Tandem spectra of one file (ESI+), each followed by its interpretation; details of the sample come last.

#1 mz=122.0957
105.072 = 0.48 = C8H9+
106.086 = 0.13
122.097 = 1.00 = precursor
Call: Composition C8H12N+; not identified further. Retention 48 s.

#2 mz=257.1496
83.059 = 0.15 = C4H7N2+
111.080 = 1.00 = C7H11O+
112.081 = 0.16
129.066 = 0.63 = C5H9N2O2+
130.048 = 0.49
137.036 = 0.16 = C6H5N2O2+
147.076 = 0.61 = C5H11N2O3+
239.138 = 0.28 = C12H19N2O3+
240.121 = 0.35 = C12H18NO4+
257.148 = 0.68 = precursor
Call: Composition C12H21N2O4+; not identified further. Retention 112 s.

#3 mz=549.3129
111.081 = 0.12 = C7H11O+
130.050 = 0.10 = C5H8NO3+
147.077 = 0.14 = C5H11N2O3+
239.142 = 0.09 = C17H19O+
240.124 = 0.08 = C12H18NO4+
257.151 = 0.63 = C12H21N2O4+
258.151 = 0.19
275.160 = 1.00 = C12H23N2O5+
276.162 = 0.20
279.117 = 0.06
Call: Composition C24H45N4O10+; not identified further. Retention 118 s.

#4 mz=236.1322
97.102 = 0.14 = C7H13+
104.999 = 0.09
115.111 = 0.17 = C7H15O+
122.027 = 1.00 = C3H8NO2S+
124.019 = 0.11
141.092 = 0.09 = C8H13O2+
186.119 = 0.12
218.150 = 0.09
219.103 = 0.10 = C10H19O3S+
236.131 = 0.23 = precursor
Call: C10H22NO3S+; most likely C10H21NO3S as [M+H]+. No structure assigned. Retention 118 s.
Ranked candidates for C10H21NO3S [M+H]+: S-(1-hydroxy-3-methylhexan-3-yl)-cysteine, CCCC(C)(CCO)SCC(N)C(=O)O: 0.41; other: 0.59

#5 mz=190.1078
98.097 = 0.16 = C6H12N+
115.040 = 0.07 = C5H7O3+
131.069 = 0.07 = C6H11O3+
144.079 = 0.13
144.102 = 1.00 = C7H14NO2+
155.108 = 0.11
172.087 = 0.15
173.081 = 0.11 = C8H13O4+
183.097 = 0.15
190.105 = 0.14 = precursor
Call: Composition C8H16NO4+; not identified further. Likely class: Carboxylic acids and derivatives. Retention 120 s.

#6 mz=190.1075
89.038 = 0.24 = C7H5+
112.118 = 0.29
118.087 = 0.21 = C5H12NO2+
143.136 = 0.25
144.102 = 1.00 = C7H14NO2+
145.110 = 0.22
172.093 = 0.50
172.127 = 0.16
173.134 = 0.32
190.106 = 0.79 = precursor
Call: Composition C8H16NO4+; not identified further. Retention 121 s.

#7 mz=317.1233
182.056 = 0.34
185.081 = 0.24 = C9H13O4+
194.056 = 0.44
195.063 = 0.26 = C10H11O4+
197.080 = 0.75 = C10H13O4+
209.084 = 0.68
210.085 = 0.31
227.090 = 0.51 = C11H15O5+
251.091 = 0.24 = C13H15O5+
281.099 = 1.00 = C14H17O6+
Call: Composition C14H21O8+; not identified further. Possibly formed in the source. Retention 136 s.

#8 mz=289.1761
84.045 = 0.11 = C4H6NO+
97.101 = 0.12 = C7H13+
101.074 = 0.11
125.098 = 0.17 = C8H13O+
130.051 = 0.34 = C5H8NO3+
147.078 = 0.24 = C5H11N2O3+
254.138 = 0.27 = C13H20NO4+
271.167 = 0.52 = C13H23N2O4+
272.168 = 0.20
289.176 = 1.00 = precursor
Call: C13H25N2O5+; most likely C13H24N2O5 as [M+H]+. No structure assigned. Likely class: Carboxylic acids and derivatives. Retention 160 s.
Ranked candidates for C13H24N2O5 [M+H]+: 5-amino-2-(3-hydroxyoctanoylamino)-5-oxopentanoic acid, CCCCCC(O)CC(=O)NC(CCC(N)=O)C(=O)O (in silico): 0.17; CCCCC(C)(O)CC(=O)NC(CCC(N)=O)C(=O)O: 0.06; other: 0.77

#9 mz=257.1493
101.071 = 0.18 = C4H9N2O+
111.081 = 1.00 = C7H11O+
128.107 = 0.12 = C7H14NO+
129.066 = 0.60 = C5H9N2O2+
130.052 = 0.08
147.078 = 0.18 = C5H11N2O3+
220.041 = 0.06
240.123 = 0.09 = C12H18NO4+
241.125 = 0.08
257.149 = 0.50 = precursor
Call: C12H21N2O4+; most likely C12H20N2O4 as [M+H]+. No structure assigned. Retention 167 s.
Ranked candidates for C12H20N2O4 [M+H]+: N(2)-[(2E)-3-methylhex-2-enoyl]-glutamine, CCCC(C)=CC(=O)NC(CCC(N)=O)C(=O)O: 0.30; other: 0.70

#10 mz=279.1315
95.050 = 0.03 = C6H7O+
111.078 = 0.05 = C5H12NaO+
113.064 = 0.04
124.055 = 0.03
151.049 = 0.10
152.032 = 0.06 = C5H7NNaO3+
169.058 = 0.19 = C5H10N2NaO3+
170.058 = 0.04
263.121 = 0.03
279.132 = 1.00 = precursor
Call: C12H20N2NaO4+; most likely C12H20N2O4 as [M+Na]+. No structure assigned. This ion alone may not settle the call. Retention 168 s.

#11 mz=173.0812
84.884 = 0.13
85.075 = 0.18
94.076 = 0.11
95.083 = 0.19
127.075 = 0.35 = C7H11O2+
137.100 = 0.13
155.071 = 1.00 = C8H11O3+
155.117 = 0.13
156.074 = 0.18
173.082 = 0.36 = precursor
Call: C8H13O4+; most likely C8H12O4 as [M+H]+. No structure assigned. Retention 174 s.

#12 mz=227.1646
99.044 = 0.19 = C5H7O2+
109.066 = 0.18 = C7H9O+
109.103 = 0.45 = C8H13+
123.082 = 0.24 = C8H11O+
127.112 = 0.75 = C8H15O+
151.112 = 0.40 = C10H15O+
169.121 = 0.30 = C10H17O2+
191.142 = 0.39 = C13H19O+
209.155 = 0.98 = C13H21O2+
227.164 = 1.00 = precursor
Call: Composition C13H23O3+; not identified further. Retention 176 s.

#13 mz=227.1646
125.096 = 0.22 = C8H13O+
127.112 = 0.55 = C8H15O+
134.109 = 0.13
149.133 = 0.14 = C11H17+
151.111 = 0.29 = C10H15O+
153.090 = 0.14 = C9H13O2+
191.143 = 0.18 = C13H19O+
209.154 = 1.00 = C13H21O2+
210.158 = 0.17
227.164 = 0.77 = precursor
Call: Composition C13H23O3+; not identified further. Retention 179 s.

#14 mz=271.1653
101.071 = 0.13 = C4H9N2O+
125.095 = 0.27 = C8H13O+
129.065 = 0.19 = C5H9N2O2+
130.051 = 0.31 = C5H8NO3+
147.079 = 0.34 = C10H11O+
176.113 = 0.09
180.141 = 0.09
254.141 = 0.25 = C13H20NO4+
255.145 = 0.12
271.165 = 1.00 = precursor
Call: Composition C13H23N2O4+; not identified further. Likely class: Carboxylic acids and derivatives. Retention 187 s.

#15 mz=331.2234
102.057 = 0.14 = C4H8NO2+
129.067 = 0.27 = C5H9N2O2+
130.051 = 0.85 = C5H8NO3+
147.078 = 0.42 = C5H11N2O3+
167.144 = 0.30 = C11H19O+
168.145 = 0.21
184.166 = 0.20
296.185 = 0.25 = C16H26NO4+
313.210 = 1.00 = C16H29N2O4+
331.222 = 0.71 = precursor
Call: C16H31N2O5+; most likely C16H30N2O5 as [M+H]+. No structure assigned. Retention 239 s.

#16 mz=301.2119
101.073 = 0.29 = C4H9N2O+
123.118 = 0.24 = C9H15+
129.067 = 0.81 = C5H9N2O2+
130.050 = 0.84 = C5H8NO3+
131.055 = 0.34
137.059 = 0.30 = C8H9O2+
137.133 = 0.53 = C10H17+
147.076 = 0.69 = C5H11N2O3+
284.183 = 0.34 = C15H26NO4+
301.210 = 1.00 = precursor
Call: C15H29N2O4+; most likely C15H28N2O4 as [M+H]+. No structure assigned. Retention 247 s.
Ranked candidates for C15H28N2O4 [M+H]+: Gln-C10:0, CCCCCCCCCC(=O)NC(CCC(N)=O)C(=O)O: 0.14; other: 0.86

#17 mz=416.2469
99.081 = 0.06 = C6H11O+
161.133 = 0.05 = C12H17+
163.113 = 0.05 = C11H15O+
179.143 = 0.04 = C12H19O+
259.206 = 0.09
277.216 = 0.23
295.228 = 0.25 = C18H31O3+
296.230 = 0.05
414.287 = 0.06
416.248 = 1.00 = precursor
Call: Composition C21H38NO5S+; not identified further. Retention 252 s.

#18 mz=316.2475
85.028 = 0.08 = C4H5O2+
113.096 = 0.03 = C7H13O+
125.092 = 0.03
144.103 = 0.04 = C7H14NO2+
151.065 = 0.03
255.205 = 0.05
257.174 = 0.11 = C14H25O4+
283.162 = 0.03
297.190 = 0.04
316.249 = 1.00 = precursor
Call: Level 3: CAR 10:0 | C17H33NO4 | [M+H]+. Retention 261 s.

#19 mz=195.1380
95.084 = 0.15 = C7H11+
109.102 = 0.44 = C8H13+
111.082 = 0.17 = C7H11O+
123.127 = 0.18
133.093 = 0.20
139.076 = 0.17 = C8H11O2+
151.148 = 0.20 = C11H19+
167.145 = 0.22 = C11H19O+
168.150 = 0.29
195.139 = 1.00 = precursor
Call: Composition C12H19O2+; not identified further. Retention 292 s.
Ranked candidates for C12H18O2 [M+H]+: 1,7,7-trimethylbicyclo[2.2.1]heptane-2,2-dicarbaldehyde, CC1(C)C2CCC1(C)C(C=O)(C=O)C2: 0.14; other: 0.86

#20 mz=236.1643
121.090 = 0.19
122.095 = 0.23 = C8H12N+
134.064 = 0.31
137.121 = 0.22
148.074 = 0.18 = C9H10NO+
162.101 = 0.17
190.159 = 0.58 = C13H20N+
191.160 = 0.15
220.129 = 0.17
236.165 = 1.00 = precursor
Call: Composition C14H22NO2+; not identified further. Retention 311 s.
Ranked candidates for C14H21NO2 [M+H]+: 2-(2,5-dimethylanilino)-2-ethylbutanoic acid, CCC(CC)(Nc1cc(C)ccc1C)C(=O)O: 0.11; other: 0.89

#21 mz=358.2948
85.029 = 0.16 = C4H5O2+
147.118 = 0.12 = C11H15+
197.188 = 0.09 = C13H25O+
201.153 = 0.09
207.136 = 0.10
215.178 = 0.06
299.220 = 0.24 = C17H31O4+
300.218 = 0.07 = C16H30NO4+
339.266 = 0.07
358.297 = 1.00 = precursor
Call: Lipid: CAR 13:0 (C20H39NO4, [M+H]+). Retention 318 s.

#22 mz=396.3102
85.029 = 0.13 = C4H5O2+
159.088 = 0.08
198.106 = 0.08
204.036 = 0.08
235.204 = 0.09 = C16H27O+
337.237 = 0.20 = C20H33O4+
339.245 = 0.10
341.192 = 0.10
381.275 = 0.20
396.311 = 1.00 = precursor
Call: [M+H]+ of CAR 16:2, C23H41NO4 (rule-based lipid annotation). Retention 330 s.

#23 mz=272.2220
90.055 = 1.00 = C3H8NO2+
90.074 = 0.16
90.097 = 0.07
91.057 = 0.14
95.091 = 0.07
99.038 = 0.08
185.032 = 0.07
197.150 = 0.07
222.125 = 0.07
272.223 = 0.34 = precursor
Call: C15H30NO3+; most likely C15H29NO3 as [M+H]+. No structure assigned. Retention 346 s.
Ranked candidates for C15H29NO3 [M+H]+: N-Dodecanoyl-N-methylglycine, CCCCCCCCCCCC(=O)N(C)CC(=O)O: 0.16; 2-(dodecanoylamino)propanoic acid, CCCCCCCCCCCC(=O)NC(C)C(=O)O: 0.06; other: 0.78

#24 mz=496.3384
86.088 = 0.12
104.107 = 0.12 = C5H14NO+
126.068 = 0.10
159.114 = 0.10
163.111 = 0.09 = C11H15O+
184.074 = 0.54
237.215 = 0.10
378.263 = 0.10 = C22H36NO4+
478.333 = 0.10 = C24H49NO6P+
496.340 = 1.00 = precursor
Call: [M+H]+ of LPC 16:0, C24H50NO7P (rule-based lipid annotation). Retention 353 s.

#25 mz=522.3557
104.107 = 0.40 = C5H14NO+
184.072 = 0.94 = C5H15NO4P+
185.085 = 0.26
339.288 = 0.28 = C21H39O3+
390.266 = 0.15 = C23H36NO4+
443.329 = 0.17 = C25H48O4P+
481.310 = 0.15
506.281 = 0.19
507.298 = 0.15
522.353 = 1.00 = precursor
Call: [M+H]+ of LPC 18:1, C26H52NO7P (rule-based lipid annotation). Double-bond position and branching are not determined. Retention 362 s.

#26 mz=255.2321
83.086 = 0.19 = C6H11+
95.086 = 0.19 = C7H11+
135.118 = 0.27 = C10H15+
163.151 = 0.19
167.143 = 0.20 = C11H19O+
195.176 = 0.18 = C13H23O+
219.210 = 0.35 = C16H27+
237.221 = 1.00 = C16H29O+
238.224 = 0.35
255.231 = 0.46 = precursor
Call: Composition C16H31O2+; not identified further. Retention 433 s.

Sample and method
Organism: Homo sapiens
Instrument: maXis
This injection: method: reverse phase C18, positive ESI, Maxis Impact II; time: Week 10; clinical group: healthy; material: skin swab, armpit
Study: Lululemon clothes study
